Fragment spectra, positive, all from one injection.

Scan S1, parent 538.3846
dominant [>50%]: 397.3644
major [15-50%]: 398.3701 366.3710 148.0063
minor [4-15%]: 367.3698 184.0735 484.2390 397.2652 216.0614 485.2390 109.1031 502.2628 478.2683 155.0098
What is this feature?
The ion is C27H57NO7P+. RT 7.5 min.
Peak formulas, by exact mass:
  155.0098 C3H8O5P+
  216.0614 C5H15NO6P+
  366.3710 C24H48NO+ (loss of C3H9O6P)
  397.3644 C25H49O3+ (loss of C2H8NO4P)

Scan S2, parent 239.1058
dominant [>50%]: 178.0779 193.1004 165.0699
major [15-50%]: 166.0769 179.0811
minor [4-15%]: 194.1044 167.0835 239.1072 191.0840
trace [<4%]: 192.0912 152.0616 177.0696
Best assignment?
The ion is C16H15O2+. RT 4.3 min.
Peak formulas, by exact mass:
  165.0699 C13H9+ (loss of C3H6O2)
  166.0769 C13H10+•
  178.0779 C14H10+•
  191.0840 C15H11+ (loss of CH4O2)
  193.1004 C15H13+ (loss of CH2O2)
  239.1072 C16H15O2+ (precursor)

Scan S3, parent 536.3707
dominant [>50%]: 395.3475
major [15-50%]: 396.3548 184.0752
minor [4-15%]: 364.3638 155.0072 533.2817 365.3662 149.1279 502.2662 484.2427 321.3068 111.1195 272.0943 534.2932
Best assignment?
The ion is C27H55NO7P+. RT 7.0 min.
Peak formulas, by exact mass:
  184.0752 C12H10NO+
  395.3475 C25H47O3+ (loss of C2H8NO4P)

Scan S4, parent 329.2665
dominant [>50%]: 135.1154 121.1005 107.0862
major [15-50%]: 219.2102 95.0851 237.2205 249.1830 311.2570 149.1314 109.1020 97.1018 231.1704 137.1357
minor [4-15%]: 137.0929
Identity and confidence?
Ion C19H37O4+, likely [M+H]+ of C19H36O4; structure open. RT 6.7 min.
Peak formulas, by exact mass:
  95.0851 C7H11+
  97.1018 C7H13+
  121.1005 C9H13+
  135.1154 C10H15+ (loss of C9H22O4)
  149.1314 C11H17+ (loss of C8H20O4)
  219.2102 C16H27+ (loss of C3H10O4)
  237.2205 C16H29O+ (loss of C3H8O3)
  249.1830 C16H25O2+ (loss of C3H12O2)
  311.2570 C19H35O3+ (loss of H2O)

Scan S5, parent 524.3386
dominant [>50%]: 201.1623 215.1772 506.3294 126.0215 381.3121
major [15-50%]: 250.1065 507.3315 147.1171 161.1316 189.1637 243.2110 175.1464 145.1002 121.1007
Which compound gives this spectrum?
The ion is C29H50NO5S+. RT 5.3 min.
Peak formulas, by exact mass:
  121.1007 C9H13+
  126.0215 C2H8NO3S+
  145.1002 C11H13+
  147.1171 C11H15+
  161.1316 C12H17+
  175.1464 C13H19+
  189.1637 C14H21+
  201.1623 C15H21+
  215.1772 C16H23+
  243.2110 C18H27+
  250.1065 C13H16NO4+
  381.3121 C27H41O+ (loss of C2H9NO4S)
  506.3294 C29H48NO4S+ (loss of H2O)

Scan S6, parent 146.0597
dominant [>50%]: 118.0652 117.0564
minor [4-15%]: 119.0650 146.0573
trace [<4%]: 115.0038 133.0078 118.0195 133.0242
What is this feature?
The ion is C9H8NO+. RT 3.2 min.
Peak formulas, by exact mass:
  117.0564 C8H7N+•
  118.0652 C8H8N+ (loss of CO)

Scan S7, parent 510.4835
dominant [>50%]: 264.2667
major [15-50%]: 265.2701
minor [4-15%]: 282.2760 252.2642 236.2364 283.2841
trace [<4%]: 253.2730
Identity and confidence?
[M+H]+ of Cer 18:1;O2/14:0, C32H63NO3; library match, given at the level the spectrum supports. Double-bond positions are not determined. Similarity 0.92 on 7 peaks. RT 9.0 min.
Peak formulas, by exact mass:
  264.2667 C18H34N+
  282.2760 C18H36NO+

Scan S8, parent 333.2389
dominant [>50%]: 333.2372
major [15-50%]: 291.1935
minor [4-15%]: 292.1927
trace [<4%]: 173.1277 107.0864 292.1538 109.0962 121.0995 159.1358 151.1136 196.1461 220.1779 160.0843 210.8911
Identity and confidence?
S-Methoprene, COC(C)(C)CCCC(C)CC=CC(C)=CC(=O)OC(C)C or a close isomer (C19H34O3, [M+Na]+). RT 7.7 min.
Structure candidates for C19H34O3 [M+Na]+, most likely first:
  42% S-Methoprene, COC(C)(C)CCCC(C)CC=CC(C)=CC(=O)OC(C)C
  11% COC(CCC(C)CC=CC(C)=CC(=O)OC(C)C)C(C)C
  3% CC(C=CCC(C)CCCC(C)(C)CO)=CC(=O)OC(C)C
  44% none of these
Peak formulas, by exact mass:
  121.0995 C9H13+
  291.1935 C16H28NaO3+ (loss of C3H6)
  333.2372 C19H34NaO3+ (precursor)

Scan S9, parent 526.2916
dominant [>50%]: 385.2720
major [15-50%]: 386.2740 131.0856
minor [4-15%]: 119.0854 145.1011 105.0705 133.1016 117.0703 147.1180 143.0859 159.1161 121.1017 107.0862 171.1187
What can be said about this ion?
[M+H]+ of LPE 22:6, C27H44NO7P (rule-based lipid annotation). RT 5.7 min.
Peak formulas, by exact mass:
  105.0705 C8H9+
  117.0703 C9H9+
  119.0854 C9H11+
  121.1017 C9H13+
  131.0856 C10H11+
  133.1016 C10H13+
  143.0859 C11H11+
  145.1011 C11H13+
  159.1161 C12H15+
  385.2720 C25H37O3+ (loss of C2H8NO4P)

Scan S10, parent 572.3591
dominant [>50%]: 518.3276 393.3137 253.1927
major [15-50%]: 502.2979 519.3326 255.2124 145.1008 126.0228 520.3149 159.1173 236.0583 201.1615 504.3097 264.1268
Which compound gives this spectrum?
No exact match. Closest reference: a known compound, CC(CCC(O)C(C)C(=O)NCCS(=O)(=O)O)C1CCC2C3C(O)CC4CC(O)CCC4(C)C3CC(O)C12C ([M+H-H2O]+ 556.3303), shifted by +16.0313 (+CH4). That gives C30H54NO7S+. Treat the relationship as a lead only. RT 5.0 min.
Peak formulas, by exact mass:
  145.1008 C11H13+
  201.1615 C15H21+
  236.0583 C8H14NO5S+
  253.1927 C19H25+
  255.2124 C16H31S+
  264.1268 C11H22NO4S+
  393.3137 C28H41O+ (loss of C2H13NO6S)
  502.2979 C29H44NO4S+ (loss of CH10O3)
  518.3276 C30H48NO4S+ (loss of 3 H2O)

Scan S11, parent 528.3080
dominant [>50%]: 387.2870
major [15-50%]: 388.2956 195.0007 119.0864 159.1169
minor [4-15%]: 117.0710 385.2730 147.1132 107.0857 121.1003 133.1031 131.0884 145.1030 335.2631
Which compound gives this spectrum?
The ion is C27H47NO7P+. RT 5.8 min.
Peak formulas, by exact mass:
  107.0857 C8H11+
  121.1003 C9H13+
  159.1169 C12H15+
  385.2730 C25H37O3+ (loss of C2H10NO4P)
  387.2870 C25H39O3+ (loss of C2H8NO4P)
  388.2956 C21H43NO3P+ (loss of C6H4O4)

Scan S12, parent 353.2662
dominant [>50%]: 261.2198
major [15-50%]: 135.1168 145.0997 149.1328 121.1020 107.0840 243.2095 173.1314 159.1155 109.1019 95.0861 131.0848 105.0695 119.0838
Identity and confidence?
Ion C21H37O4+, likely [M+H]+ of C21H36O4; structure open. RT 6.6 min.
Peak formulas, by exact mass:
  95.0861 C7H11+
  105.0695 C8H9+
  107.0840 C8H11+
  119.0838 C9H11+
  131.0848 C10H11+
  135.1168 C10H15+
  145.0997 C11H13+
  149.1328 C11H17+
  159.1155 C12H15+ (loss of C9H22O4)
  173.1314 C13H17+ (loss of C8H20O4)
  243.2095 C18H27+ (loss of C3H10O4)
  261.2198 C18H29O+ (loss of C3H8O3)

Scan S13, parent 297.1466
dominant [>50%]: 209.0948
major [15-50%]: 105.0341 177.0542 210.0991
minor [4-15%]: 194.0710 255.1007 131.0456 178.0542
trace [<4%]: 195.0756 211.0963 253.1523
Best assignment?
Ion C19H21O3+, likely [M+H]+ of C19H20O3; structure open. RT 6.1 min.
Structure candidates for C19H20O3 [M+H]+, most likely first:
  32% propan-2-yl 2-(3-benzoylphenyl)propanoate, CC(C)OC(=O)C(C)c1cccc(C(=O)c2ccccc2)c1
  12% propyl (2R)-2-(3-benzoylphenyl)propanoate, CCCOC(=O)C(C)c1cccc(C(=O)c2ccccc2)c1
  56% none of these
Peak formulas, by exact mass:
  105.0341 C7H5O+ (loss of C12H16O2)
  177.0542 C10H9O3+ (loss of C9H12)
  194.0710 C14H10O+•
  209.0948 C15H13O+ (loss of C4H8O2)
  255.1007 C16H15O3+ (loss of C3H6)

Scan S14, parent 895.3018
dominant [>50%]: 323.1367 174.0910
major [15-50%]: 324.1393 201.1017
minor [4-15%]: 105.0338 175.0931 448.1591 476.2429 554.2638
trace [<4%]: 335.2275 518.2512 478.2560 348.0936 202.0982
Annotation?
No confident match or formula. RT 3.5 min.

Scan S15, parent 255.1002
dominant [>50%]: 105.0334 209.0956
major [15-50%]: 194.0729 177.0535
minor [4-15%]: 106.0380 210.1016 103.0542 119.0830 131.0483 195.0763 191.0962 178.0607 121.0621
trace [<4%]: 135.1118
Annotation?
[M+H]+ of C16H14O3. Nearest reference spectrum Ketoprofen, CC(C(=O)O)c1cccc(C(=O)c2ccccc2)c1; the fit is partial, so an isomer is as likely. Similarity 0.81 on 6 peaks. RT 6.1 min.
Peak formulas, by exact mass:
  103.0542 C8H7+ (loss of C8H8O3)
  105.0334 C7H5O+ (loss of C9H10O2)
  131.0483 C9H7O+ (loss of C7H8O2)
  177.0535 C10H9O3+ (loss of C6H6)
  194.0729 C14H10O+•
  209.0956 C15H13O+ (loss of CH2O2)

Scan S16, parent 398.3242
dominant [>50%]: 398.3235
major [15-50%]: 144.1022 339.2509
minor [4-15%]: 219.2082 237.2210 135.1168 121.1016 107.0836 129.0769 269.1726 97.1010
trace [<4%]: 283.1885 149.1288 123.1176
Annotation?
The ion is C23H44NO4+. RT 5.7 min.
Peak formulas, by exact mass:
  97.1010 C7H13+
  121.1016 C9H13+
  135.1168 C10H15+
  144.1022 C7H14NO2+
  219.2082 C16H27+ (loss of C7H17NO4)
  237.2210 C16H29O+ (loss of C7H15NO3)
  269.1726 C15H25O4+ (loss of C8H19N)
  283.1885 C16H27O4+ (loss of C7H17N)
  339.2509 C20H35O4+ (loss of C3H9N)
  398.3235 C23H44NO4+ (precursor)

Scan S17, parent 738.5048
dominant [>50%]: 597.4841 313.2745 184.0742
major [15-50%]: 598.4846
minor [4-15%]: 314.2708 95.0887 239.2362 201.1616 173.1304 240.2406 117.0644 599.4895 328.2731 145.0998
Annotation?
The ion is C41H73NO8P+. Class: Glycerophospholipids. RT 8.8 min.
Peak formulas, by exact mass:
  145.0998 C11H13+
  184.0742 C12H10NO+
  201.1616 C15H21+
  239.2362 C16H31O+
  313.2745 C22H35N+•
  597.4841 C39H65O4+ (loss of C2H8NO4P)

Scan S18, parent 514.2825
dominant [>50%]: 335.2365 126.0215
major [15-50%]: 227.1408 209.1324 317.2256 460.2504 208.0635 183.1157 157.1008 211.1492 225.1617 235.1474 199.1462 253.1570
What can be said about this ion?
C26H43NO7S, [M+H]+: CC12C(O)CC3C(C(O)CC4CC(=O)CCC43C)C1CCC2C(C)CCC(=O)NCCS(=O)(=O)O or an isomer (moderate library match). RT 3.5 min.
Peak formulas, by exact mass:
  126.0215 C2H8NO3S+
  157.1008 C12H13+
  183.1157 C14H15+
  199.1462 C15H19+
  208.0635 C7H14NO4S+
  209.1324 C16H17+
  211.1492 C13H23S+
  225.1617 C17H21+
  227.1408 C16H19O+
  235.1474 C18H19+
  253.1570 C18H21O+
  317.2256 C24H29+ (loss of C2H15NO7S)
  460.2504 C26H38NO4S+ (loss of 3 H2O)

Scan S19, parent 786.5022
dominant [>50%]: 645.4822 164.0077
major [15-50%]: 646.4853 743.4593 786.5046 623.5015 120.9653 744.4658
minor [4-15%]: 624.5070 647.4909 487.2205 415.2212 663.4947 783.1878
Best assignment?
Ion C43H74NNaO8P+, likely [M+Na]+ of C43H74NO8P; structure open. RT 9.0 min.
Peak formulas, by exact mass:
  164.0077 C2H8NNaO4P+
  487.2205 C25H37NaO6P+
  743.4593 C41H69NaO8P+ (loss of C2H5N)
  744.4658 C41H70NaO8P+•
  786.5046 C43H74NNaO8P+ (precursor)

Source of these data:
Source given for the study: animalia
MS platform: maXis
Preparation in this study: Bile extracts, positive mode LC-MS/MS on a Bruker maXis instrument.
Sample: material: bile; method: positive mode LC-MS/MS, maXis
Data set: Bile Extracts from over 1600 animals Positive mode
Tags: Bile Acids, Animals, Bile Salts
